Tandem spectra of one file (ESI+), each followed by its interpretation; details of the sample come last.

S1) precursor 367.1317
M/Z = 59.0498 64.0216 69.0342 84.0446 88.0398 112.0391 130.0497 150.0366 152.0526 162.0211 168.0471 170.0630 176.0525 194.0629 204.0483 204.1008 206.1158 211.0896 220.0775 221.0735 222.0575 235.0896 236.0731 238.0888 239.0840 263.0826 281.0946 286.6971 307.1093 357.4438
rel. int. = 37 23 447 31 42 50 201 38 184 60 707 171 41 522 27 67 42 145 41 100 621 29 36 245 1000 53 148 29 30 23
assignment = - - [C4H5O+] - [C3H6NO2+] [C5H6NO2+] [C5H8NO3+] - [C8H10NS+] [C5H8NO3S+] [C8H10NOS+ loss of C9H13NO4] [C8H12NOS+ loss of C9H11NO4] [C10H10NS+ loss of C7H13NO5] [C10H12NOS+ loss of C7H11NO4] - [C12H14NO2+ loss of C5H9NO3S] [C12H16NO2+ loss of C5H7NO3S] [C10H15N2OS+ loss of C7H8O4] [C12H14NOS+ loss of C5H9NO4] [C11H13N2OS+ loss of C6H10O4] [C11H12NO2S+ loss of C6H11NO3] - - [C12H16NO2S+ loss of C5H7NO3] [C11H15N2O2S+ loss of C6H8O3] [C13H15N2O2S+ loss of C4H8O3] [C13H17N2O3S+ loss of C4H6O2] - - -
Assignment: Ion C17H23N2O5S+, likely [M+H]+ of C17H22N2O5S; structure open. Likely class: Carboxylic acids and derivatives. RT = 26.0 min

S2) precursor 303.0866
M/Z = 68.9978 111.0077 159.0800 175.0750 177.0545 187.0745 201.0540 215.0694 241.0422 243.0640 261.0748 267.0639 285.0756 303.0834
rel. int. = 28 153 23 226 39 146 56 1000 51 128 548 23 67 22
assignment = - [C5H3O3+ loss of C11H12O3] - [C11H11O2+ loss of C5H4O4] - [C12H11O2+ loss of C4H4O4] [C12H9O3+ loss of C4H6O3] [C13H11O3+ loss of C3H4O3] - [C14H11O4+ loss of C2H4O2] [C14H13O5+ loss of C2H2O] - [C16H13O5+ loss of H2O] [C16H15O6+ (precursor)]
Assignment: Ion C16H15O6+, likely [M+H]+ of C16H14O6; structure open. RT = 26.0 min.
Chance of each structure for C16H14O6 [M+H]+: CC1(O)CC(=O)c2c(Cc3cc(O)cc(=O)o3)cccc2O1, p=0.26 | Mutactin, Cc1cc(O)c2c(c1-c1cc(=O)cc(O)o1)CC(O)CC2=O, p=0.11 | CC1(O)CC(=O)c2c(O)cccc2C1c1cc(O)cc(=O)o1, p=0.11 | something else, p=0.52

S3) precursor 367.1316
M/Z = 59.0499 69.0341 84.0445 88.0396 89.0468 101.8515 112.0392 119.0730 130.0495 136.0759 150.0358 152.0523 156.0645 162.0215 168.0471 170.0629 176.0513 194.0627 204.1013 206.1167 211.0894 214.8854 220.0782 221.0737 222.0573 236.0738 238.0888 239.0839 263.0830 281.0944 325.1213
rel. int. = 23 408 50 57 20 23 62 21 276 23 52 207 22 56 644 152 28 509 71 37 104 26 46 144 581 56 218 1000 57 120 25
assignment = - [C4H5O+] [C4H6NO+] [C3H6NO2+] - - [C5H6NO2+] - [C5H8NO3+] - [C8H8NS+] [C8H10NS+] - [C5H8NO3S+] [C8H10NOS+ loss of C9H13NO4] [C8H12NOS+ loss of C9H11NO4] - [C10H12NOS+ loss of C7H11NO4] [C12H14NO2+ loss of C5H9NO3S] - [C10H15N2OS+ loss of C7H8O4] - [C12H14NOS+ loss of C5H9NO4] [C11H13N2OS+ loss of C6H10O4] [C11H12NO2S+ loss of C6H11NO3] [C12H14NO2S+ loss of C5H9NO3] [C12H16NO2S+ loss of C5H7NO3] [C11H15N2O2S+ loss of C6H8O3] [C13H15N2O2S+ loss of C4H8O3] [C13H17N2O3S+ loss of C4H6O2] -
Assignment: Ion C17H23N2O5S+, likely [M+H]+ of C17H22N2O5S; structure open. Likely class: Carboxylic acids and derivatives. RT = 26.0 min

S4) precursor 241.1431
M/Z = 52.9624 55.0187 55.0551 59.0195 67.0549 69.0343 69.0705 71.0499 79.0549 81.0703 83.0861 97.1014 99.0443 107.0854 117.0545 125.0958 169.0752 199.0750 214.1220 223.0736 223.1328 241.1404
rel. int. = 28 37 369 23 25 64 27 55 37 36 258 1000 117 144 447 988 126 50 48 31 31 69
assignment = - - [C4H7+ loss of C9H14O4] - - [C4H5O+ loss of C9H16O3] - [C4H7O+ loss of C9H14O3] - - [C6H11+ loss of C7H10O4] [C7H13+ loss of C6H8O4] [C5H7O2+ loss of C8H14O2] [C8H11+ loss of C5H10O4] [C5H9O3+ loss of C8H12O] [C8H13O+ loss of C5H8O3] - - - - - [C13H21O4+ (precursor)]
Assignment: Tentative composition C13H21O4+. RT = 26.0 min

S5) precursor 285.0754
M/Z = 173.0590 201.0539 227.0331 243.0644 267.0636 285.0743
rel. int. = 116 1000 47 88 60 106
assignment = [C11H9O2+ loss of C5H4O3] [C12H9O3+ loss of C4H4O2] [C13H7O4+ loss of C3H6O] [C14H11O4+ loss of C2H2O] [C16H11O4+ loss of H2O] [C16H13O5+ (precursor)]
Assignment: Ion C16H13O5+, likely [M+H]+ of C16H12O5; structure open. RT = 26.0 min.
Chance of each structure for C16H12O5 [M+H]+: 5-[(4-hydroxy-6-oxopyran-2-yl)methyl]-2-methylchromen-4-one, Cc1cc(=O)c2c(Cc3cc(O)cc(=O)o3)cccc2o1, p=0.36 | Dehydromutactin, Cc1cc(O)c2c(O)cccc2c1-c1cc(O)cc(=O)o1, p=0.12 | something else, p=0.52

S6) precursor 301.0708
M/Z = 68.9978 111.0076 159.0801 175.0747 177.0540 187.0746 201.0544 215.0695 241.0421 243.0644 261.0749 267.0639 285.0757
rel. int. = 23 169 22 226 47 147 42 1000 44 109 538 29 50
assignment = - [C5H3O3+ loss of C11H10O3] - - [C10H9O3+ loss of C6H4O3] [C12H11O2+ loss of C4H2O4] [C12H9O3+ loss of C4H4O3] [C13H11O3+ loss of C3H2O3] - [C14H11O4+ loss of C2H2O2] - - -
Assignment: Ion formula C16H13O6+; adduct and structure open. RT = 26.0 min

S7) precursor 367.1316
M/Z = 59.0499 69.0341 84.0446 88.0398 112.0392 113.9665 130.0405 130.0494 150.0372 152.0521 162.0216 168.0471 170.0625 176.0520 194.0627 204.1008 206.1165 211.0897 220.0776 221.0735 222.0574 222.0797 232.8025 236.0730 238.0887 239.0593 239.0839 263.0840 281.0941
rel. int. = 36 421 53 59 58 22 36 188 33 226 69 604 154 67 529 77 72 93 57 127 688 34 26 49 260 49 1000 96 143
assignment = - [C4H5O+] [C4H6NO+] [C3H6NO2+] [C5H6NO2+] - - [C5H8NO3+] - [C8H10NS+] [C5H8NO3S+] [C8H10NOS+ loss of C9H13NO4] [C8H12NOS+ loss of C9H11NO4] [C10H10NS+ loss of C7H13NO5] [C10H12NOS+ loss of C7H11NO4] [C12H14NO2+ loss of C5H9NO3S] [C12H16NO2+ loss of C5H7NO3S] [C10H15N2OS+ loss of C7H8O4] [C12H14NOS+ loss of C5H9NO4] [C11H13N2OS+ loss of C6H10O4] [C11H12NO2S+ loss of C6H11NO3] - - [C12H14NO2S+ loss of C5H9NO3] [C12H16NO2S+ loss of C5H7NO3] - [C11H15N2O2S+ loss of C6H8O3] [C13H15N2O2S+ loss of C4H8O3] [C13H17N2O3S+ loss of C4H6O2]
Assignment: Ion C17H23N2O5S+, likely [M+H]+ of C17H22N2O5S; structure open. Likely class: Carboxylic acids and derivatives. RT = 26.0 min

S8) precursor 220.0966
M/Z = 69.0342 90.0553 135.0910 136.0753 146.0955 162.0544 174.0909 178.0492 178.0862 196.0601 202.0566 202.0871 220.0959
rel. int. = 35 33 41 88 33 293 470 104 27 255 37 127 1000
assignment = [C4H5O+ loss of C8H9NO2] [C3H8NO2+ loss of C9H6O] - [C8H10NO+ loss of C4H4O2] [C10H12N+ loss of C2H2O3] [C9H8NO2+ loss of C3H6O] [C11H12NO+ loss of CH2O2] [C9H8NO3+ loss of C3H6] [C10H12NO2+ loss of C2H2O] - - [C12H12NO2+ loss of H2O] [C12H14NO3+ (precursor)]
Assignment: Ion formula C12H14NO3+; adduct and structure open. RT = 26.0 min

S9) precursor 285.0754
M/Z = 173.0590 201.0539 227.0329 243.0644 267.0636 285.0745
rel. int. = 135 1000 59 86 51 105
assignment = [C11H9O2+ loss of C5H4O3] [C12H9O3+ loss of C4H4O2] [C13H7O4+ loss of C3H6O] [C14H11O4+ loss of C2H2O] [C16H11O4+ loss of H2O] [C16H13O5+ (precursor)]
Assignment: Ion C16H13O5+, likely [M+H]+ of C16H12O5; structure open. RT = 26.0 min.
Chance of each structure for C16H12O5 [M+H]+: 5-[(4-hydroxy-6-oxopyran-2-yl)methyl]-2-methylchromen-4-one, Cc1cc(=O)c2c(Cc3cc(O)cc(=O)o3)cccc2o1, p=0.36 | Dehydromutactin, Cc1cc(O)c2c(O)cccc2c1-c1cc(O)cc(=O)o1, p=0.12 | something else, p=0.52

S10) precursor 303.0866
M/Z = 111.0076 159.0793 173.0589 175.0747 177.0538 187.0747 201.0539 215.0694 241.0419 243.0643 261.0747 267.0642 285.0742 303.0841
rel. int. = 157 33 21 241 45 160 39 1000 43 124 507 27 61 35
assignment = [C5H3O3+ loss of C11H12O3] - - [C11H11O2+ loss of C5H4O4] [C10H9O3+ loss of C6H6O3] [C12H11O2+ loss of C4H4O4] - [C13H11O3+ loss of C3H4O3] - [C14H11O4+ loss of C2H4O2] [C14H13O5+ loss of C2H2O] - [C16H13O5+ loss of H2O] [C16H15O6+ (precursor)]
Assignment: Ion C16H15O6+, likely [M+H]+ of C16H14O6; structure open. RT = 26.1 min.
Chance of each structure for C16H14O6 [M+H]+: CC1(O)CC(=O)c2c(Cc3cc(O)cc(=O)o3)cccc2O1, p=0.26 | Mutactin, Cc1cc(O)c2c(c1-c1cc(=O)cc(O)o1)CC(O)CC2=O, p=0.11 | CC1(O)CC(=O)c2c(O)cccc2C1c1cc(O)cc(=O)o1, p=0.11 | something else, p=0.52

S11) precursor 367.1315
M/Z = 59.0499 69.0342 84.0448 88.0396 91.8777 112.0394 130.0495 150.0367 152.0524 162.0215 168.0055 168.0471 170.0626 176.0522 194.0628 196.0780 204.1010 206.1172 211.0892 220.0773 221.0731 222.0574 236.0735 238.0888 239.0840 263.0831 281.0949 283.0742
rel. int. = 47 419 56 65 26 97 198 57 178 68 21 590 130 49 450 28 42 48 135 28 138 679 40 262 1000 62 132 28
assignment = [C3H7O+] [C4H5O+] [C4H6NO+] [C3H6NO2+] - [C5H6NO2+] [C5H8NO3+] [C8H8NS+] [C8H10NS+] [C5H8NO3S+] - [C8H10NOS+ loss of C9H13NO4] [C8H12NOS+ loss of C9H11NO4] [C10H10NS+ loss of C7H13NO5] [C10H12NOS+ loss of C7H11NO4] - [C12H14NO2+ loss of C5H9NO3S] [C12H16NO2+ loss of C5H7NO3S] [C10H15N2OS+ loss of C7H8O4] - [C11H13N2OS+ loss of C6H10O4] [C11H12NO2S+ loss of C6H11NO3] [C12H14NO2S+ loss of C5H9NO3] [C12H16NO2S+ loss of C5H7NO3] [C11H15N2O2S+ loss of C6H8O3] [C13H15N2O2S+ loss of C4H8O3] [C13H17N2O3S+ loss of C4H6O2] -
Assignment: Ion C17H23N2O5S+, likely [M+H]+ of C17H22N2O5S; structure open. Likely class: Carboxylic acids and derivatives. RT = 26.1 min

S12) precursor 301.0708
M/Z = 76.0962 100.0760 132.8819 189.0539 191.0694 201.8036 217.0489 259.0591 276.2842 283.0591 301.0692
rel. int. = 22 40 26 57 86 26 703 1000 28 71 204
assignment = - - - [C11H9O3+ loss of C5H4O3] - - [C12H9O4+ loss of C4H4O2] [C14H11O5+ loss of C2H2O] - [C16H11O5+ loss of H2O] [C16H13O6+ (precursor)]
Assignment: Ion formula C16H13O6+; adduct and structure open. RT = 26.1 min

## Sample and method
Organism: Streptomyces coelicolor
Acquired on: Diones UltiMate 3000
Study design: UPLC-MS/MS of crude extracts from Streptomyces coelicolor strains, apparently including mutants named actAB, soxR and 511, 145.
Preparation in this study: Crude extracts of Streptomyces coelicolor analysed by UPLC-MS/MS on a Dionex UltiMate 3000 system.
Data set: Streptomyces data August 2019
Repository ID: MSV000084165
